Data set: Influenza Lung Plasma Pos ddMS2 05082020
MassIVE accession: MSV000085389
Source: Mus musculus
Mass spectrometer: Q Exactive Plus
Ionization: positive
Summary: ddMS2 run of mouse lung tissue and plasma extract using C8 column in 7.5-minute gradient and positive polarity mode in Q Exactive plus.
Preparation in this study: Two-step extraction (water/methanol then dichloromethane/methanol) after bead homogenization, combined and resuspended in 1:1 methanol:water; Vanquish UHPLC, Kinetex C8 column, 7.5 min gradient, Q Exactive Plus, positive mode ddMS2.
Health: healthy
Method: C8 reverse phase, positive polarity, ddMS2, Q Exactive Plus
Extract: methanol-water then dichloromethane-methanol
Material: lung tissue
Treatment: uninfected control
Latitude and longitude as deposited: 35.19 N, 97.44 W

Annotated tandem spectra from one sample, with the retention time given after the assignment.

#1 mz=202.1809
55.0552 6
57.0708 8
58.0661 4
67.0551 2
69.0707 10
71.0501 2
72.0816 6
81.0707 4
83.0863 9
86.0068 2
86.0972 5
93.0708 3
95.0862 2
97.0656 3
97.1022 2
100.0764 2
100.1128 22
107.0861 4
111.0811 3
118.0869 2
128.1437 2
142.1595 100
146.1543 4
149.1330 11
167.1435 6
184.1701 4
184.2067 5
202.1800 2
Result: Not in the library, but it fragments like Imagabalin (CCCC(C)CC(N)CC(=O)O) offset by +28.0313 = +C2H4. Ion C11H24NO2+, neutral C11H23NO2. Treat the relationship as a lead only. RT 2.5 min.
Peak formulas, by exact mass: 55.0552 C4H7+; 57.0708 C4H9+; 67.0551 C5H7+; 69.0707 C5H9+; 81.0707 C6H9+; 83.0863 C6H11+; 93.0708 C7H9+; 95.0862 C7H11+; 97.0656 C6H9O+; 97.1022 C7H13+; 107.0861 C8H11+; 111.0811 C7H11O+; 142.1595 C9H20N+; 149.1330 C11H17+; 167.1435 C11H19O+; 202.1800 precursor

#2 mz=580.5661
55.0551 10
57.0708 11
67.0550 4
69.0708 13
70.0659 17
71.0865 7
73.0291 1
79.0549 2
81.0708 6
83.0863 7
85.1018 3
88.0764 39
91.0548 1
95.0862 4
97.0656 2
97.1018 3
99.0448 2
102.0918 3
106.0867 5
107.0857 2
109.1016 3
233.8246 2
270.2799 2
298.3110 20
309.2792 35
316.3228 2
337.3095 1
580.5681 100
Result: Best ion formula, uncertain: C37H74NO3+. Confidence 0.71. RT 3.8 min.
Peak formulas, by exact mass: 55.0551 C4H7+; 57.0708 C4H9+; 67.0550 C5H7+; 69.0708 C5H9+; 70.0659 C4H8N+; 71.0865 C5H11+; 79.0549 C6H7+; 81.0708 C6H9+; 83.0863 C6H11+; 85.1018 C6H13+; 88.0764 C4H10NO+; 95.0862 C7H11+; 97.0656 C6H9O+; 97.1018 C7H13+; 99.0448 C5H7O2+; 102.0918 C5H12NO+; 106.0867 C4H12NO2+; 107.0857 C8H11+; 109.1016 C8H13+; 270.2799 C17H36NO+; 298.3110 C19H40NO+; 309.2792 C20H37O2+; 316.3228 C19H42NO2+; 580.5681 precursor
Chance of each structure for C37H74NO3 [M]+: CCCCCCCCC=CCCCCCCCC(=O)OCC[N+](C)(CCO)CCCCCCCCCCCCCC (in silico) 0.15; not listed 0.85

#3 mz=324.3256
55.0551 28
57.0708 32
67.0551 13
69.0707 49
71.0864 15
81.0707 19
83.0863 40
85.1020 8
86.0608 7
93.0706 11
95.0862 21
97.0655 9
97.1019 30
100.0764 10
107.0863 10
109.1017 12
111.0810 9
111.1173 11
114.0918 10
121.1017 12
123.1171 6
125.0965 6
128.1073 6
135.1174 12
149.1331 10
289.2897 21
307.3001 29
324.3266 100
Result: The ion is C21H42NO+. Class: Fatty Acyls. Confidence 1.00. RT 3.5 min.
Peak formulas, by exact mass: 55.0551 C4H7+; 57.0708 C4H9+; 67.0551 C5H7+; 69.0707 C5H9+; 71.0864 C5H11+; 81.0707 C6H9+; 83.0863 C6H11+; 85.1020 C6H13+; 86.0608 C4H8NO+; 93.0706 C7H9+; 95.0862 C7H11+; 97.0655 C6H9O+; 97.1019 C7H13+; 100.0764 C5H10NO+; 107.0863 C8H11+; 109.1017 C8H13+; 111.0810 C7H11O+; 111.1173 C8H15+; 114.0918 C6H12NO+; 121.1017 C9H13+; 123.1171 C9H15+; 125.0965 C8H13O+; 128.1073 C7H14NO+; 135.1174 C10H15+; 149.1331 C11H17+; 289.2897 C21H37+; 307.3001 C21H39O+; 324.3266 precursor

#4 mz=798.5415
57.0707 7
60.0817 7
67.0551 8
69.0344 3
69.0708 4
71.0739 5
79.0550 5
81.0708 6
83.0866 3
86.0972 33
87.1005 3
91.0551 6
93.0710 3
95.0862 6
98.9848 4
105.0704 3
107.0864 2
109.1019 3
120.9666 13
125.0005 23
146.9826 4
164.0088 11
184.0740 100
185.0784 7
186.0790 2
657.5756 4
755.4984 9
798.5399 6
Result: The ion is C45H78NNaO7P+. Class: Glycerophospholipids. This ion alone may not settle the call. Confidence 0.95. RT 5.5 min.
Peak formulas, by exact mass: 57.0707 C4H9+; 60.0817 C3H10N+; 67.0551 C5H7+; 69.0708 C5H9+; 79.0550 C6H7+; 81.0708 C6H9+; 86.0972 C5H12N+; 91.0551 C7H7+; 95.0862 C7H11+; 146.9826 C2H5NaO4P+; 164.0088 C2H8NNaO4P+; 798.5399 precursor

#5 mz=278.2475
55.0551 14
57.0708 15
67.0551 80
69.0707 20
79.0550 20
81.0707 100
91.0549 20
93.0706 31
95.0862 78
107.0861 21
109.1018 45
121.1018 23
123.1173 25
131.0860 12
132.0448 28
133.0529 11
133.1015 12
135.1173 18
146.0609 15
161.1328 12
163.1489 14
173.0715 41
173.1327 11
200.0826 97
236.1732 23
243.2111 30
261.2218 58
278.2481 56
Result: The ion is C18H32NO+. Confidence 0.98. RT 3.1 min.
Peak formulas, by exact mass: 55.0551 C4H7+; 57.0708 C4H9+; 67.0551 C5H7+; 69.0707 C5H9+; 79.0550 C6H7+; 81.0707 C6H9+; 91.0549 C7H7+; 93.0706 C7H9+; 95.0862 C7H11+; 107.0861 C8H11+; 109.1018 C8H13+; 121.1018 C9H13+; 123.1173 C9H15+; 131.0860 C10H11+; 133.1015 C10H13+; 135.1173 C10H15+; 161.1328 C12H17+; 163.1489 C12H19+; 243.2111 C18H27+; 261.2218 C18H29O+; 278.2481 precursor

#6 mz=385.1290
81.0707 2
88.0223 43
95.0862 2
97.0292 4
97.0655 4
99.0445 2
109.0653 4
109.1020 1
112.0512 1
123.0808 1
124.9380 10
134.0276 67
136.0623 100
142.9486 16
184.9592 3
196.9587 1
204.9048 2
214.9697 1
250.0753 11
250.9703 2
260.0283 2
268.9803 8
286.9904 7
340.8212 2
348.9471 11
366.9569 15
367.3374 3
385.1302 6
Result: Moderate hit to S-adenosylhomocysteine, Nc1ncnc2c1ncn2C1OC(CSCCC(N)C(=O)O)C(O)C1O; C14H20N6O5S as [M+H]+. The formula is firmer than the structure. Belongs to 5-deoxyribonucleosides. RT 0.4 min.
Peak formulas, by exact mass: 88.0223 C3H6NS+; 97.0292 C5H5O2+; 99.0445 C5H7O2+; 134.0276 C4H8NO2S+; 136.0623 C5H6N5+; 250.0753 C9H16NO5S+; 385.1302 precursor

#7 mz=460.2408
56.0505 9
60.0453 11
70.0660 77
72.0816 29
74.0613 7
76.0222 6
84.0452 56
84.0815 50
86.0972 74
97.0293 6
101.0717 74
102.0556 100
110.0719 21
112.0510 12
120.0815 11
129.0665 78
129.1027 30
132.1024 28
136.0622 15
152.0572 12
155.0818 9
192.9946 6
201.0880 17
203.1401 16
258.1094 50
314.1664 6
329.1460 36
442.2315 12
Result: Likely formula C19H33N5O8 ([M+H]+, ion C19H34N5O8+). Class: Carboxylic acids and derivatives. Confidence 0.98. RT 2.0 min.
Peak formulas, by exact mass: 56.0505 C3H6N+; 60.0453 C2H6NO+; 70.0660 C4H8N+; 72.0816 C4H10N+; 74.0613 C3H8NO+; 84.0452 C4H6NO+; 84.0815 C5H10N+; 86.0972 C5H12N+; 97.0293 C5H5O2+; 101.0717 C4H9N2O+; 102.0556 C4H8NO2+; 110.0719 C5H8N3+; 112.0510 C4H6N3O+; 120.0815 C8H10N+; 129.0665 C5H9N2O2+; 129.1027 C6H13N2O+; 132.1024 C6H14NO2+; 136.0622 C5H6N5+; 155.0818 C7H11N2O2+; 201.0880 C8H13N2O4+; 203.1401 C9H19N2O3+; 258.1094 C10H16N3O5+; 329.1460 C13H21N4O6+; 442.2315 C19H32N5O7+
